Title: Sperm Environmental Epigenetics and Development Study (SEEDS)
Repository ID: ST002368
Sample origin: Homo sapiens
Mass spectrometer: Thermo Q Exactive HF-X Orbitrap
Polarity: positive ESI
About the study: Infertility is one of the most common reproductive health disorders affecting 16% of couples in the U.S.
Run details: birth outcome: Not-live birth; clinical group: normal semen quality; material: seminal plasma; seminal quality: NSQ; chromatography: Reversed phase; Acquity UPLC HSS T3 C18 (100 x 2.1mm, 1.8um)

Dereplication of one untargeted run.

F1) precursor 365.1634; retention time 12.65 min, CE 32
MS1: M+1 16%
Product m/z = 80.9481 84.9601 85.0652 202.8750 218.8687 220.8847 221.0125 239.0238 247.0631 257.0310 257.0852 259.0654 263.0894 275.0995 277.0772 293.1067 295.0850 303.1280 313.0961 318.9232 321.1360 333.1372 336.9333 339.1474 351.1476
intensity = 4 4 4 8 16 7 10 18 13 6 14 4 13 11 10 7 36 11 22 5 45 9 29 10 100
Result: Unknown.

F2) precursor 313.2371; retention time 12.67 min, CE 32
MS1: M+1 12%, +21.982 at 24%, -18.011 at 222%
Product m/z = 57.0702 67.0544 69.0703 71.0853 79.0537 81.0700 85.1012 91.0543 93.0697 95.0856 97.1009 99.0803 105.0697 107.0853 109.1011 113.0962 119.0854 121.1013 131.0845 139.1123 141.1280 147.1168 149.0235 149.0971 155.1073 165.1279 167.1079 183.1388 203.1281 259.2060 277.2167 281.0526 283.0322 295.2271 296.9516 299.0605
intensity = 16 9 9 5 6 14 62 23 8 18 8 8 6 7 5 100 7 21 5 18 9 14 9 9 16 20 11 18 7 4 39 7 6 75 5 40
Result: Ion formula C18H33O4+; adduct and structure open.
Fragment ions: 295.2271 = C18H31O3+ (H2O lost) | 277.2167 = C18H29O2+ (2 H2O lost) | 259.2060 = C18H27O+ (3 H2O lost) | 203.1281 = C10H19O4+ | 183.1388 = C11H19O2+ | 165.1279 = C11H17O+ | 155.1073 = C9H15O2+ | 149.0971 = C10H13O+ | 147.1168 = C11H15+ | 141.1280 = C9H17O+ | 139.1123 = C9H15O+ | 121.1013 = C9H13+ | 119.0854 = C9H11+ | 113.0962 = C7H13O+ | 109.1011 = C8H13+ | 107.0853 = C8H11+ | 105.0697 = C8H9+ | 99.0803 = C6H11O+ | 97.1009 = C7H13+ | 95.0856 = C7H11+ | 93.0697 = C7H9+ | 91.0543 = C7H7+ | 85.1012 = C6H13+ | 81.0700 = C6H9+ | 79.0537 = C6H7+ | 71.0853 = C5H11+ | 69.0703 = C5H9+ | 67.0544 = C5H7+ | 57.0702 = C4H9+

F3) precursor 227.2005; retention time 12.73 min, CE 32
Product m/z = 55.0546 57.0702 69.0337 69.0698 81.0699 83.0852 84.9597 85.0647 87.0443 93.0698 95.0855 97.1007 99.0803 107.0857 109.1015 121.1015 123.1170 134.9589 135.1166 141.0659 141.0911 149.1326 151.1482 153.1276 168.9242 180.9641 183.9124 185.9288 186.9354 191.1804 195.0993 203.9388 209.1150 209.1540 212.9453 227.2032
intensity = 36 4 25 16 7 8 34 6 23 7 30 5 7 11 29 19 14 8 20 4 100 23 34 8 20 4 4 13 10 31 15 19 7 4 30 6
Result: Likely formula C14H26O2 ([M+H]+, ion C14H27O2+).
Fragment ions: 227.2032 = C14H27O2+ (precursor) | 191.1804 = C14H23+ (2 H2O lost) | 153.1276 = C10H17O+ (C4H10O lost) | 151.1482 = C11H19+ (C3H8O2 lost) | 149.1326 = C11H17+ (C3H10O2 lost) | 141.0911 = C8H13O2+ (C6H14 lost) | 123.1170 = C9H15+ | 121.1015 = C9H13+ | 109.1015 = C8H13+ | 107.0857 = C8H11+ | 99.0803 = C6H11O+ | 97.1007 = C7H13+ | 95.0855 = C7H11+ | 93.0698 = C7H9+ | 87.0443 = C4H7O2+ | 85.0647 = C5H9O+ | 83.0852 = C6H11+ | 81.0699 = C6H9+ | 69.0698 = C5H9+ | 69.0337 = C4H5O+ | 55.0546 = C4H7+

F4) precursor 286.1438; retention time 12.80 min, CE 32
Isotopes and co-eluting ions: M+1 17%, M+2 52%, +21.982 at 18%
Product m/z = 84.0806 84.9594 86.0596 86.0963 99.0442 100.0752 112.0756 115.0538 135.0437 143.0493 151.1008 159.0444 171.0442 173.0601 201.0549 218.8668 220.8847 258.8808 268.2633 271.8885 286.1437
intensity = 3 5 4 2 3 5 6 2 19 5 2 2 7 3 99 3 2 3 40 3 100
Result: Ion formula C17H20NO3+; adduct and structure open.
Fragment ions: 286.1437 = C17H20NO3+ (precursor) | 201.0549 = C12H9O3+ (C5H11N lost) | 171.0442 = C11H7O2+ | 143.0493 = C10H7O+ | 135.0437 = C8H7O2+ | 112.0756 = C6H10NO+ | 100.0752 = C5H10NO+ | 86.0596 = C4H8NO+

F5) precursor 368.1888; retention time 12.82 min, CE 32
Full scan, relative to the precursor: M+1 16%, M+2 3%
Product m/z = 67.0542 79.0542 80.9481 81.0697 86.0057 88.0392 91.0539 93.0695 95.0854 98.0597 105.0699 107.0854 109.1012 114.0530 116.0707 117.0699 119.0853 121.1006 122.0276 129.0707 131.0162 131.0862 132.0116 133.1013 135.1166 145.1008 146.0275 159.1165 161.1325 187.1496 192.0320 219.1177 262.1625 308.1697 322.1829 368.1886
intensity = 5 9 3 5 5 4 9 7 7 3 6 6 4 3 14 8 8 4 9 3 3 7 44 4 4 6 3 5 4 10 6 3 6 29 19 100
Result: Likely formula C19H29NO4S ([M+H]+, ion C19H30NO4S+).
Fragment ions: 368.1886 = C19H30NO4S+ (precursor) | 322.1829 = C18H28NO2S+ (CH2O2 lost) | 262.1625 = C16H24NS+ | 219.1177 = C17H15+ | 192.0320 = C6H10NO4S+ | 161.1325 = C12H17+ | 159.1165 = C12H15+ | 146.0275 = C5H8NO2S+ | 145.1008 = C11H13+ | 135.1166 = C10H15+ | 133.1013 = C10H13+ | 132.0116 = C4H6NO2S+ | 131.0862 = C10H11+ | 131.0162 = C5H7O2S+ | 129.0707 = C10H9+ | 122.0276 = C3H8NO2S+ | 121.1006 = C9H13+ | 119.0853 = C9H11+ | 117.0699 = C9H9+ | 116.0707 = C5H10NO2+ | 109.1012 = C8H13+ | 107.0854 = C8H11+ | 105.0699 = C8H9+ | 98.0597 = C5H8NO+ | 95.0854 = C7H11+ | 93.0695 = C7H9+ | 91.0539 = C7H7+ | 88.0392 = C3H6NO2+ | 86.0057 = C3H4NS+ | 81.0697 = C6H9+ | 79.0542 = C6H7+ | 67.0542 = C5H7+

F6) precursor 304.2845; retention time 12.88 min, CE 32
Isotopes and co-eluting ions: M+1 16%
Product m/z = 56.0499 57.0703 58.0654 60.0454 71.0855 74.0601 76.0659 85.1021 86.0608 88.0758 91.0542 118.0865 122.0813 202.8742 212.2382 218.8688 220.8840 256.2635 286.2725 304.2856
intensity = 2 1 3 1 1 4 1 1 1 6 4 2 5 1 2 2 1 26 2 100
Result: Ion formula C17H38NO3+; adduct and structure open.
Fragment ions: 304.2856 = C17H38NO3+ (precursor) | 256.2635 = C16H34NO+ (CH4O2 lost) | 212.2382 = C14H30N+ (C3H8O3 lost) | 122.0813 = C4H12NO3+ | 118.0865 = C5H12NO2+ | 91.0542 = C7H7+ | 88.0758 = C4H10NO+ | 74.0601 = C3H8NO+ | 58.0654 = C3H8N+ | 57.0703 = C4H9+ | 56.0499 = C3H6N+

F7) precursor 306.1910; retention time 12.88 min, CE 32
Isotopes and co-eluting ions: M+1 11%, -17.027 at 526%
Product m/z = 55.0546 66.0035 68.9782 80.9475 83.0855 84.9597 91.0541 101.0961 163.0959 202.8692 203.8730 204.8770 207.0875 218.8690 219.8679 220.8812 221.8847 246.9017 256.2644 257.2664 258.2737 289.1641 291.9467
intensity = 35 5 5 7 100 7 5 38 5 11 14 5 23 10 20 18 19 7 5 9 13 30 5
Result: Likely formula C14H24O6 ([M+NH4]+, ion C14H28NO6+).
Fragment ions: 289.1641 = C14H25O6+ (NH3 lost) | 163.0959 = C7H15O4+ | 101.0961 = C6H13O+ | 91.0541 = C7H7+ | 83.0855 = C6H11+ | 55.0546 = C4H7+
Structure candidates for C14H24O6 [M+NH4]+, most likely first: 0.49 1,3,10,12-tetraoxacyclooctadecane-2,11-dione, O=C1OCCCCCCOC(=O)OCCCCCCO1 | 0.07 6,14-dimethyl-1,3,9,11-tetraoxacyclohexadecane-2,10-dione, CC1CCOC(=O)OCCC(C)CCOC(=O)OCC1 | 0.44 something else

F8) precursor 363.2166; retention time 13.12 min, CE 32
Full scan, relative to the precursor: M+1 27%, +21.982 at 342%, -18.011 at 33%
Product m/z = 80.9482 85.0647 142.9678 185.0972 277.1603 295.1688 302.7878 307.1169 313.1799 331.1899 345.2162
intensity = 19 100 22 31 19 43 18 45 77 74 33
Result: Ion formula C21H31O5+; adduct and structure open.
Fragment ions: 331.1899 = C20H27O4+ (CH4O lost) | 313.1799 = C20H25O3+ (CH6O2 lost) | 295.1688 = C20H23O2+ (CH8O3 lost) | 185.0972 = C13H13O+ | 85.0647 = C5H9O+

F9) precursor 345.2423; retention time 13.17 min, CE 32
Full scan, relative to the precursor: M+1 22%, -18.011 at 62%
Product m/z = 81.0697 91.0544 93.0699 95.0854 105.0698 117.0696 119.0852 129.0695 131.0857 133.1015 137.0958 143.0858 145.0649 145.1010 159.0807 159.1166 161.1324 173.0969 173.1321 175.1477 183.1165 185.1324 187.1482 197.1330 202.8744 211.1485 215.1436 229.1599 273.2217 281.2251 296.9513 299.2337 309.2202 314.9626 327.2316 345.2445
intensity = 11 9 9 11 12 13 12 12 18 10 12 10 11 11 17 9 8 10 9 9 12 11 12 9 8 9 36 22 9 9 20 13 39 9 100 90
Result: Ion formula C22H33O3+; adduct and structure open.
Fragment ions: 345.2445 = C22H33O3+ (precursor) | 327.2316 = C22H31O2+ (H2O lost) | 273.2217 = C19H29O+ (C3H4O2 lost) | 229.1599 = C16H21O+ | 215.1436 = C15H19O+ | 211.1485 = C16H19+ | 197.1330 = C15H17+ | 187.1482 = C14H19+ | 185.1324 = C14H17+ | 183.1165 = C14H15+ | 175.1477 = C13H19+ | 173.1321 = C13H17+ | 173.0969 = C12H13O+ | 161.1324 = C12H17+ | 159.1166 = C12H15+ | 159.0807 = C11H11O+ | 145.1010 = C11H13+ | 145.0649 = C10H9O+ | 143.0858 = C11H11+ | 137.0958 = C9H13O+ | 133.1015 = C10H13+ | 131.0857 = C10H11+ | 129.0695 = C10H9+ | 119.0852 = C9H11+ | 117.0696 = C9H9+ | 105.0698 = C8H9+ | 95.0854 = C7H11+ | 93.0699 = C7H9+ | 91.0544 = C7H7+ | 81.0697 = C6H9+

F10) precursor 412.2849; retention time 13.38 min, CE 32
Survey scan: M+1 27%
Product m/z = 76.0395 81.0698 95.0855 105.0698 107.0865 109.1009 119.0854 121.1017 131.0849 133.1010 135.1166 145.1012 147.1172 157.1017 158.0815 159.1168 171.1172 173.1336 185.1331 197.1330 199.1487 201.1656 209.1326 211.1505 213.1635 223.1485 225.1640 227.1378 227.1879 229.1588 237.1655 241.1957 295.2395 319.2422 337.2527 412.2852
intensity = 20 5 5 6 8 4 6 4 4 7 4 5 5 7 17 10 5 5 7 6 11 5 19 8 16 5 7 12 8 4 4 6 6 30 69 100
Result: Ion formula C26H38NO3+; adduct and structure open. Class: Steroids and steroid derivatives. Possibly formed in the source.
Fragment ions: 412.2852 = C26H38NO3+ (precursor) | 337.2527 = C24H33O+ (C2H5NO2 lost) | 319.2422 = C24H31+ (C2H7NO3 lost) | 241.1957 = C18H25+ | 229.1588 = C16H21O+ | 225.1640 = C17H21+ | 223.1485 = C17H19+ | 213.1635 = C16H21+ | 209.1326 = C16H17+ | 199.1487 = C15H19+ | 197.1330 = C15H17+ | 185.1331 = C14H17+ | 171.1172 = C13H15+ | 159.1168 = C12H15+ | 158.0815 = C7H12NO3+ | 157.1017 = C12H13+ | 147.1172 = C11H15+ | 145.1012 = C11H13+ | 135.1166 = C10H15+ | 133.1010 = C10H13+ | 131.0849 = C10H11+ | 121.1017 = C9H13+ | 119.0854 = C9H11+ | 109.1009 = C8H13+ | 107.0865 = C8H11+ | 105.0698 = C8H9+ | 95.0855 = C7H11+ | 81.0698 = C6H9+ | 76.0395 = C2H6NO2+

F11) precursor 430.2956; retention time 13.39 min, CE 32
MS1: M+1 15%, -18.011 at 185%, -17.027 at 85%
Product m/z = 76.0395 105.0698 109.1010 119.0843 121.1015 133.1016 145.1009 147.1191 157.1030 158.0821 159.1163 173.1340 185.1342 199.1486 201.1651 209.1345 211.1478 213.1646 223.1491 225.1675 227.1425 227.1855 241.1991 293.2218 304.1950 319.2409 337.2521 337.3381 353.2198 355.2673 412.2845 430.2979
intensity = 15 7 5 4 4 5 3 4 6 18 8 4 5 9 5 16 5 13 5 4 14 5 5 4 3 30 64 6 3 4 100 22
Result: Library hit: glycocholic acid; C26H43NO6; [M+H-2H2O]+; C1CC2(C)C(CC1O)CC(O)C1C2CC(O)C2(C)C(C(C)CCC(=O)NCC(=O)O)CCC12.
Fragment ions: 430.2979 = C26H40NO4+ (precursor) | 412.2845 = C26H38NO3+ (H2O lost) | 337.2521 = C24H33O+ (C2H7NO3 lost) | 227.1425 = C16H19O+ | 223.1491 = C17H19+ | 213.1646 = C16H21+ | 211.1478 = C16H19+ | 199.1486 = C15H19+ | 159.1163 = C12H15+ | 158.0821 = C7H12NO3+ (*C(C)CCC(=O)NCC(=O)O) | 145.1009 = C11H13+ | 133.1016 = C10H13+ | 121.1015 = C9H13+ | 109.1010 = C8H13+ | 105.0698 = C8H9+ | 76.0395 = C2H6NO2+

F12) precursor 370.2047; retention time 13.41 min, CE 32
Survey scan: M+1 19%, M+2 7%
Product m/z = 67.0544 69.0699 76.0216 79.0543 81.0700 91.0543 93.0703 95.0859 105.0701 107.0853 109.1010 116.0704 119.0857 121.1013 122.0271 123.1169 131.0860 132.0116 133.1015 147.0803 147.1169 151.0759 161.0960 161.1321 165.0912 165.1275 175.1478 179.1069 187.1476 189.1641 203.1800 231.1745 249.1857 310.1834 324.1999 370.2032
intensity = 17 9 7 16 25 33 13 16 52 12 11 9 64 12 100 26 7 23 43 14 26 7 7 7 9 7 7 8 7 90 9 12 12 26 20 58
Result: Likely formula C19H31NO4S ([M+H]+, ion C19H32NO4S+).
Fragment ions: 370.2032 = C19H32NO4S+ (precursor) | 324.1999 = C18H30NO2S+ (CH2O2 lost) | 310.1834 = C17H28NO2S+ (C2H4O2 lost) | 249.1857 = C16H25O2+ | 231.1745 = C16H23O+ | 203.1800 = C15H23+ | 189.1641 = C14H21+ | 187.1476 = C14H19+ | 179.1069 = C11H15O2+ | 175.1478 = C13H19+ | 165.1275 = C11H17O+ | 165.0912 = C10H13O2+ | 161.1321 = C12H17+ | 161.0960 = C11H13O+ | 151.0759 = C9H11O2+ | 147.1169 = C11H15+ | 147.0803 = C10H11O+ | 133.1015 = C10H13+ | 132.0116 = C4H6NO2S+ | 131.0860 = C10H11+ | 123.1169 = C9H15+ | 122.0271 = C3H8NO2S+ | 121.1013 = C9H13+ | 119.0857 = C9H11+ | 116.0704 = C5H10NO2+ | 109.1010 = C8H13+ | 107.0853 = C8H11+ | 105.0701 = C8H9+ | 95.0859 = C7H11+ | 93.0703 = C7H9+ | 91.0543 = C7H7+ | 81.0700 = C6H9+ | 79.0543 = C6H7+ | 76.0216 = C2H6NS+ | 69.0699 = C5H9+ | 67.0544 = C5H7+
Structure candidates for C19H31NO4S [M+H]+, most likely first: 0.14 CCCCCCCC=CC=CC=CC(CC(=O)O)SCC(N)C(=O)O (in silico) | 0.86 something else
